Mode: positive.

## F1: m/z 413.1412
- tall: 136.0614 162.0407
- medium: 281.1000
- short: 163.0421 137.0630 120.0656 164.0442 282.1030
N6-Threonylcarbamoyladenosine, C15H20N6O8, [M+H]+, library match (level 2). SMILES CC(O)C(NC(=O)Nc1ncnc2c1ncn2C1OC(CO)C(O)C1O)C(=O)O. (Nucleosides, nucleotides, and analogues > Purine nucleosides). It comes off at 2.1 min.
Peak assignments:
- 120.0656 C4H10NO3+ from *NC(C(=O)O)C(C)O
- 136.0614 C5H6N5+ protonated adenine
- 162.0407 C6H4N5O+
- 281.1000 C12H15N3O5+•

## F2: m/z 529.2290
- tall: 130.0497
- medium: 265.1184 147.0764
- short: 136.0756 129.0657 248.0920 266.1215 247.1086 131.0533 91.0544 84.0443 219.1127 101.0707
Ion formula C26H33N4O8+; adduct and structure open. Likely class: Carboxylic acids and derivatives. It comes off at 1.7 min.
Peak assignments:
- 84.0443 C4H6NO+
- 91.0544 C7H7+
- 129.0657 C5H9N2O2+
- 130.0497 C5H8NO3+
- 136.0756 C8H10NO+
- 147.0764 C5H11N2O3+
- 248.0920 C13H14NO4+
- 265.1184 C13H17N2O4+
Structure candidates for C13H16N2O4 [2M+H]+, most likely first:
- Phenylacetylglutamine, NC(=O)CCC(NC(=O)Cc1ccccc1)C(=O)O, p=0.30
- none of these, p=0.70

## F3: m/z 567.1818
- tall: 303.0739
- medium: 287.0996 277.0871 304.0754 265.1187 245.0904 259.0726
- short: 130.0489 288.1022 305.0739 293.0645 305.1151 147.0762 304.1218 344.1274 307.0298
No annotation. It comes off at 1.6 min.

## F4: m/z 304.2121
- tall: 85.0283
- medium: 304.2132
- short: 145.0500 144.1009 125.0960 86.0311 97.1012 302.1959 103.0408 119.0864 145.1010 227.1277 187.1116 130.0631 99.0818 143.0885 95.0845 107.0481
[M+H]+ of CAR 8:0;O, C15H29NO5 (rule-based lipid annotation). Only the carbons, unsaturation and extra oxygens of the chain are known. It comes off at 2.9 min.
Peak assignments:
- 85.0283 C4H5O2+
- 97.1012 C7H13+
- 125.0960 C8H13O+
- 144.1009 C7H14NO2+
- 145.0500 C6H9O4+
- 304.2132 precursor

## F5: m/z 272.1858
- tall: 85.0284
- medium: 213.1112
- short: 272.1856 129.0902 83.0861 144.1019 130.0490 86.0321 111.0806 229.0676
Lipid: CAR 7:1 (C14H25NO4, [M+H]+). Double-bond position and branching are not determined. It comes off at 3.0 min.
Peak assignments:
- 83.0861 C6H11+
- 85.0284 C4H5O2+
- 129.0902 C7H13O2+
- 130.0490 C5H8NO3+
- 144.1019 C7H14NO2+
- 213.1112 C11H17O4+
- 272.1856 precursor

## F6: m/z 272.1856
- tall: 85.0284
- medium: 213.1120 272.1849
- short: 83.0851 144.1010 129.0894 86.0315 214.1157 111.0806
Fragments are those of a acylcarnitine. Mass fits CAR 7:1, C14H25NO4, as [M+H]+. It comes off at 3.0 min.
Peak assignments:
- 83.0851 C6H11+
- 85.0284 C4H5O2+
- 144.1010 C7H14NO2+
- 213.1120 C11H17O4+
- 272.1849 precursor

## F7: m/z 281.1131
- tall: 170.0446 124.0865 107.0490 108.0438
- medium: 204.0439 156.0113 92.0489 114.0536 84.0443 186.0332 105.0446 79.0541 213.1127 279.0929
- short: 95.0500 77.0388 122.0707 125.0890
C13H17N2O5+; most likely C13H16N2O5 as [M+H]+. No structure assigned. It comes off at 2.5 min.
Peak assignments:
- 77.0388 C6H5+
- 79.0541 C6H7+
- 84.0443 C4H6NO+
- 92.0489 C6H6N+
- 105.0446 C6H5N2+
- 107.0490 C7H7O+
- 108.0438 C6H6NO+
- 170.0446 C7H8NO4+
- 213.1127 C11H17O4+
Structure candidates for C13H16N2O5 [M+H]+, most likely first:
- 5-amino-5-oxo-2-[(2-phenoxyacetyl)amino]pentanoic acid, NC(=O)CCC(NC(=O)COc1ccccc1)C(=O)O (in silico), p=0.22
- none of these, p=0.78

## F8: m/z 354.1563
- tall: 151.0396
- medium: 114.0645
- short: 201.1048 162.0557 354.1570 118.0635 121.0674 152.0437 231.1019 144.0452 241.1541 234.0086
No annotation. It comes off at 2.0 min.

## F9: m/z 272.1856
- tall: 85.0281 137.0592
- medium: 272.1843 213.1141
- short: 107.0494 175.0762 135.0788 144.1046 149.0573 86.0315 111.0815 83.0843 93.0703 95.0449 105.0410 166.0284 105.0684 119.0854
Ion formula C14H26NO4+; adduct and structure open. It comes off at 2.7 min.
Peak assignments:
- 85.0281 C4H5O2+
- 93.0703 C7H9+
- 107.0494 C7H7O+
- 119.0854 C9H11+
- 137.0592 C8H9O2+
- 272.1843 precursor

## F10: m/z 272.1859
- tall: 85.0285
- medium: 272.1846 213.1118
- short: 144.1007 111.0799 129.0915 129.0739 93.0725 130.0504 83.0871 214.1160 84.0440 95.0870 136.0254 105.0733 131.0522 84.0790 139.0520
[M+H]+ of CAR 7:1, C14H25NO4 (rule-based lipid annotation). It comes off at 2.9 min.
Peak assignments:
- 85.0285 C4H5O2+
- 111.0799 C7H11O+
- 129.0915 C7H13O2+
- 130.0504 C5H8NO3+
- 144.1007 C7H14NO2+
- 213.1118 C11H17O4+
- 272.1846 precursor

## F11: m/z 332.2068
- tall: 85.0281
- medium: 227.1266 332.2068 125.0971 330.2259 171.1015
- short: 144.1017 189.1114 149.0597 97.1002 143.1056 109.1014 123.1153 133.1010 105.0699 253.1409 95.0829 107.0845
Lipid: CAR 9:1;O2 (C16H29NO6, [M+H]+). It comes off at 3.0 min.
Peak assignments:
- 85.0281 C4H5O2+
- 97.1002 C7H13+
- 105.0699 C8H9+
- 107.0845 C8H11+
- 109.1014 C8H13+
- 133.1010 C10H13+
- 143.1056 C8H15O2+
- 144.1017 C7H14NO2+
- 149.0597 C9H9O2+
- 171.1015 C9H15O3+
- 189.1114 C9H17O4+
- 227.1266 C12H19O4+
- 332.2068 precursor

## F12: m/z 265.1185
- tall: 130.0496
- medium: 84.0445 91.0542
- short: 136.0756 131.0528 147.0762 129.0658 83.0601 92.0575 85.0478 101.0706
Level 2: Phenylacetylglutamine | C13H16N2O4 | [M+H]+ | NC(=O)CCC(NC(=O)Cc1ccccc1)C(=O)O. It comes off at 1.6 min.
Peak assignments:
- 83.0601 C4H7N2+
- 84.0445 C4H6NO+
- 91.0542 C7H7+ benzyl/tropylium
- 101.0706 C4H9N2O+
- 129.0658 C5H9N2O2+
- 130.0496 C5H8NO3+ from *C(CCC(N)=O)C(=O)O
- 136.0756 C8H10NO+ from *NC(=O)Cc1ccccc1
- 147.0762 C5H11N2O3+ from *NC(CCC(N)=O)C(=O)O

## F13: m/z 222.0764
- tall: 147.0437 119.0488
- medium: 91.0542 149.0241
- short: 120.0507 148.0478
Ion formula C11H12NO4+; adduct and structure open. It comes off at 2.2 min.
Peak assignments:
- 91.0542 C7H7+
- 119.0488 C8H7O+
- 147.0437 C9H7O2+

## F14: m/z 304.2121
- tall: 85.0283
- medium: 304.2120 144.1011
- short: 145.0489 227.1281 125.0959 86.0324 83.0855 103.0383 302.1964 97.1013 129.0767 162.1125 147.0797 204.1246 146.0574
acylcarnitine; CAR 8:0;O; C15H29NO5; [M+H]+. It comes off at 3.1 min.
Peak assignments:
- 83.0855 C6H11+
- 85.0283 C4H5O2+
- 103.0383 C4H7O3+
- 125.0959 C8H13O+
- 144.1011 C7H14NO2+
- 145.0489 C6H9O4+
- 227.1281 C12H19O4+
- 304.2120 precursor

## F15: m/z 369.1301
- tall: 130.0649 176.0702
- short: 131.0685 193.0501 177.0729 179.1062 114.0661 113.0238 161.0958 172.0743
C16H21N2O8+; most likely C16H17NO8 as [M+NH4]+. No structure assigned. It comes off at 2.7 min.
Peak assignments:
- 130.0649 C9H8N+
- 176.0702 C10H10NO2+
- 193.0501 C10H9O4+
Structure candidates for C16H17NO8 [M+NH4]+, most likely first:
- O=C(O)Cc1cn(C2OC(C(=O)O)C(O)C(O)C2O)c2ccccc12 (in silico), p=0.13
- Indolylacetylglucuronide, O=C(Cc1c[nH]c2ccccc12)OC1OC(C(=O)O)C(O)C(O)C1O, p=0.05
- none of these, p=0.82

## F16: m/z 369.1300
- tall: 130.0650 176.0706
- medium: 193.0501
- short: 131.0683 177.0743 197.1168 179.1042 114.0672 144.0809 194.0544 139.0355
C16H21N2O8+; most likely C16H17NO8 as [M+NH4]+. No structure assigned. It comes off at 2.7 min.
Peak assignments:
- 130.0650 C9H8N+
- 176.0706 C10H10NO2+
- 193.0501 C10H9O4+
- 197.1168 C11H17O3+
Structure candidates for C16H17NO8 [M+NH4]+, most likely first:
- O=C(O)Cc1cn(C2OC(C(=O)O)C(O)C(O)C2O)c2ccccc12 (in silico), p=0.13
- Indolylacetylglucuronide, O=C(Cc1c[nH]c2ccccc12)OC1OC(C(=O)O)C(O)C(O)C1O, p=0.05
- none of these, p=0.82

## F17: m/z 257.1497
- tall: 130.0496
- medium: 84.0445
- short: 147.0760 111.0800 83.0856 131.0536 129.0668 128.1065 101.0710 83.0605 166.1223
C12H21N2O4+; most likely C12H20N2O4 as [M+H]+. No structure assigned. Likely class: Carboxylic acids and derivatives. It comes off at 2.9 min.
Peak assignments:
- 83.0856 C6H11+
- 84.0445 C4H6NO+
- 111.0800 C7H11O+
- 128.1065 C7H14NO+
- 130.0496 C5H8NO3+
- 147.0760 C5H11N2O3+
Structure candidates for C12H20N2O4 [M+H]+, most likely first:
- N(2)-[(2E)-3-methylhex-2-enoyl]-glutamine, CCCC(C)=CC(=O)NC(CCC(N)=O)C(=O)O, p=0.17
- 5-amino-2-(hept-2-enoylamino)-5-oxopentanoic acid, CCCCC=CC(=O)NC(CCC(N)=O)C(=O)O (in silico), p=0.06
- none of these, p=0.77

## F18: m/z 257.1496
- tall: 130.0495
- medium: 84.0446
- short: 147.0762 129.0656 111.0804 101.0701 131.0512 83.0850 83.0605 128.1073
C12H21N2O4+; most likely C12H20N2O4 as [M+H]+. No structure assigned. It comes off at 2.8 min.
Peak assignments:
- 83.0850 C6H11+
- 84.0446 C4H6NO+
- 101.0701 C4H9N2O+
- 111.0804 C7H11O+
- 129.0656 C5H9N2O2+
- 130.0495 C5H8NO3+
- 147.0762 C5H11N2O3+
Structure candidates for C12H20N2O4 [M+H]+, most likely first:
- N(2)-[(2E)-3-methylhex-2-enoyl]-glutamine, CCCC(C)=CC(=O)NC(CCC(N)=O)C(=O)O, p=0.17
- 5-amino-2-(hept-2-enoylamino)-5-oxopentanoic acid, CCCCC=CC(=O)NC(CCC(N)=O)C(=O)O (in silico), p=0.06
- none of these, p=0.77

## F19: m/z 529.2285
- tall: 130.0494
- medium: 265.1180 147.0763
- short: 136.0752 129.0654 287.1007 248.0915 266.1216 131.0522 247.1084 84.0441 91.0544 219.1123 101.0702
Ion formula C26H33N4O8+; adduct and structure open. It comes off at 1.5 min.
Peak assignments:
- 84.0441 C4H6NO+
- 129.0654 C5H9N2O2+
- 130.0494 C5H8NO3+
- 136.0752 C8H10NO+
- 147.0763 C5H11N2O3+
- 248.0915 C13H14NO4+
- 265.1180 C13H17N2O4+
Structure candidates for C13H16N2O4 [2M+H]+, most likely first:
- Phenylacetylglutamine, NC(=O)CCC(NC(=O)Cc1ccccc1)C(=O)O, p=0.30
- none of these, p=0.70

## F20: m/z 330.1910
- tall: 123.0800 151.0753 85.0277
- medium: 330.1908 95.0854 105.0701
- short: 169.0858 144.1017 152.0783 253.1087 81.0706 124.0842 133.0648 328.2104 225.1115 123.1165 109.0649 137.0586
Fragments are those of a acylcarnitine. Mass fits CAR 9:2;O2, C16H27NO6, as [M+H]+. Only the carbons, unsaturation and extra oxygens of the chain are known. It comes off at 2.6 min.
Peak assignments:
- 81.0706 C6H9+
- 85.0277 C4H5O2+
- 95.0854 C7H11+
- 105.0701 C8H9+
- 109.0649 C7H9O+
- 123.0800 C8H11O+
- 123.1165 C9H15+
- 133.0648 C9H9O+
- 137.0586 C8H9O2+
- 144.1017 C7H14NO2+
- 151.0753 C9H11O2+
- 169.0858 C9H13O3+
- 225.1115 C12H17O4+
- 330.1908 precursor

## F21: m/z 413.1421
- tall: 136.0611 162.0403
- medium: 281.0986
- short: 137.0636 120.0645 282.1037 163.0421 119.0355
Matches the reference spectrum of N6-Threonylcarbamoyladenosine. Formula C15H20N6O8, ion [M+H]+, structure CC(O)C(NC(=O)Nc1ncnc2c1ncn2C1OC(CO)C(O)C1O)C(=O)O. No standard was run, so an isomer is possible. It comes off at 2.1 min.
Peak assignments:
- 119.0355 C5H3N4+
- 120.0645 C4H10NO3+ from *NC(C(=O)O)C(C)O
- 281.0986 C10H13N6O4+ from *n1cnc2c(NC(=O)NC(C(=O)O)C(C)O)ncnc21

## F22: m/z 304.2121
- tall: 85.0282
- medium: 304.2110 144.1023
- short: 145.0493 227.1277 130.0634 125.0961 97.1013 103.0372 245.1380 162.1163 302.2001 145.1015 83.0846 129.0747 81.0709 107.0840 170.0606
CAR 8:0;O, C15H29NO5, [M+H]+; acylcarnitine by its class-specific fragments. It comes off at 2.9 min.
Peak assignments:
- 85.0282 C4H5O2+
- 97.1013 C7H13+
- 125.0961 C8H13O+
- 144.1023 C7H14NO2+
- 145.0493 C6H9O4+
- 227.1277 C12H19O4+
- 304.2110 precursor

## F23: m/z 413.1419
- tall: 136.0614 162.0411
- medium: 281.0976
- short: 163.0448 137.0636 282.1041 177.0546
Putatively N6-Threonylcarbamoyladenosine (C15H20N6O8, [M+H]+): c12ncnc(NC(=O)NC(C(=O)O)C(C)O)c1ncn2C1OC(CO)C(O)C1O. Compound class: Nucleosides, nucleotides, and analogues / Purine nucleosides. It comes off at 2.0 min.
Peak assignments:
- 136.0614 C5H6N5+ protonated adenine
- 162.0411 C6H4N5O+
- 282.1041 C7H16N5O7+

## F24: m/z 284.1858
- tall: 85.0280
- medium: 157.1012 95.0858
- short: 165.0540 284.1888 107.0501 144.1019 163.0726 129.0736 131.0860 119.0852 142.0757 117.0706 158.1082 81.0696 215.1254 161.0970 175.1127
CAR 8:2, C15H25NO4, [M+H]+; acylcarnitine by its class-specific fragments. Double-bond position and branching are not determined. It comes off at 3.1 min.
Peak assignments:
- 81.0696 C6H9+
- 85.0280 C4H5O2+
- 95.0858 C7H11+
- 117.0706 C9H9+
- 119.0852 C9H11+
- 131.0860 C10H11+
- 144.1019 C7H14NO2+
- 157.1012 C12H13+

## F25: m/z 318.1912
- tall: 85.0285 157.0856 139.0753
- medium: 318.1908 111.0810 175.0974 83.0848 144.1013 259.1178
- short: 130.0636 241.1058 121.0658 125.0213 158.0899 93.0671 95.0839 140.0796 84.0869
Lipid: CAR 8:1;O2 (C15H27NO6, [M+H]+). It comes off at 2.5 min.
Peak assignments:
- 83.0848 C6H11+
- 85.0285 C4H5O2+
- 111.0810 C7H11O+
- 139.0753 C8H11O2+
- 144.1013 C7H14NO2+
- 157.0856 C8H13O3+
- 241.1058 C12H17O5+
- 259.1178 C12H19O6+
- 318.1908 precursor

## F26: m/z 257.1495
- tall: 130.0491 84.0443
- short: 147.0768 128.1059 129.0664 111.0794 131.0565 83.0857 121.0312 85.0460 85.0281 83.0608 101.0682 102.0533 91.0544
C12H21N2O4+; most likely C12H20N2O4 as [M+H]+. No structure assigned. It comes off at 2.5 min.
Peak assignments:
- 83.0857 C6H11+
- 84.0443 C4H6NO+
- 111.0794 C7H11O+
- 128.1059 C7H14NO+
- 129.0664 C5H9N2O2+
- 130.0491 C5H8NO3+
- 147.0768 C5H11N2O3+
Structure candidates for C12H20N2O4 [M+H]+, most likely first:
- N(2)-[(2E)-3-methylhex-2-enoyl]-glutamine, CCCC(C)=CC(=O)NC(CCC(N)=O)C(=O)O, p=0.17
- 5-amino-2-(hept-2-enoylamino)-5-oxopentanoic acid, CCCCC=CC(=O)NC(CCC(N)=O)C(=O)O (in silico), p=0.06
- none of these, p=0.77

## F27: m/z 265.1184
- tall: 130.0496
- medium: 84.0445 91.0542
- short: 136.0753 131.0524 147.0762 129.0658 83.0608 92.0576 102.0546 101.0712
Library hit: Phenylacetylglutamine; C13H16N2O4; [M+H]+; NC(=O)CCC(NC(=O)Cc1ccccc1)C(=O)O. Compound class: Organic acids and derivatives / Carboxylic acids and derivatives. It comes off at 1.7 min.
Peak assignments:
- 83.0608 C4H7N2+
- 84.0445 C4H6NO+
- 91.0542 C7H7+ benzyl/tropylium
- 101.0712 C4H9N2O+
- 102.0546 C4H8NO2+
- 129.0658 C5H9N2O2+
- 130.0496 C5H8NO3+ from *C(CCC(N)=O)C(=O)O
- 136.0753 C8H10NO+ from *NC(=O)Cc1ccccc1
- 147.0762 C5H11N2O3+ from *NC(CCC(N)=O)C(=O)O

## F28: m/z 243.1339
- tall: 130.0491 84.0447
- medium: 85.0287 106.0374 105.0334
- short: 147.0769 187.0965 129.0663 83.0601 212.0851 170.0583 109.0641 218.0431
C11H19N2O4+; most likely C11H18N2O4 as [M+H]+. No structure assigned. Likely class: Carboxylic acids and derivatives. It comes off at 1.6 min.
Peak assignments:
- 84.0447 C4H6NO+
- 85.0287 C4H5O2+
- 105.0334 C7H5O+
- 129.0663 C5H9N2O2+
- 130.0491 C5H8NO3+
- 147.0769 C5H11N2O3+
- 187.0965 C9H15O4+
Structure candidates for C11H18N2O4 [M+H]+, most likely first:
- 5-amino-2-(hex-2-enoylamino)-5-oxopentanoic acid, CCCC=CC(=O)NC(CCC(N)=O)C(=O)O (in silico), p=0.19
- none of these, p=0.81

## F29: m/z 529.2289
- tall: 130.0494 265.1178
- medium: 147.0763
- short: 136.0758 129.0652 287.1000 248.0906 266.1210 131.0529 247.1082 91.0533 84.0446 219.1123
Ion formula C26H33N4O8+; adduct and structure open. Likely class: Carboxylic acids and derivatives. It comes off at 1.5 min.
Peak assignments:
- 91.0533 C7H7+
- 129.0652 C5H9N2O2+
- 130.0494 C5H8NO3+
- 136.0758 C8H10NO+
- 147.0763 C5H11N2O3+
- 247.1082 C13H15N2O3+
- 248.0906 C13H14NO4+
- 265.1178 C13H17N2O4+

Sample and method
Organism or sample type: Homo sapiens
MS platform: maXis
Sample metadata: treatment: storage in freezer for 3 months; material: urine
Title: Urine Storage Study 5.16.22
MassIVE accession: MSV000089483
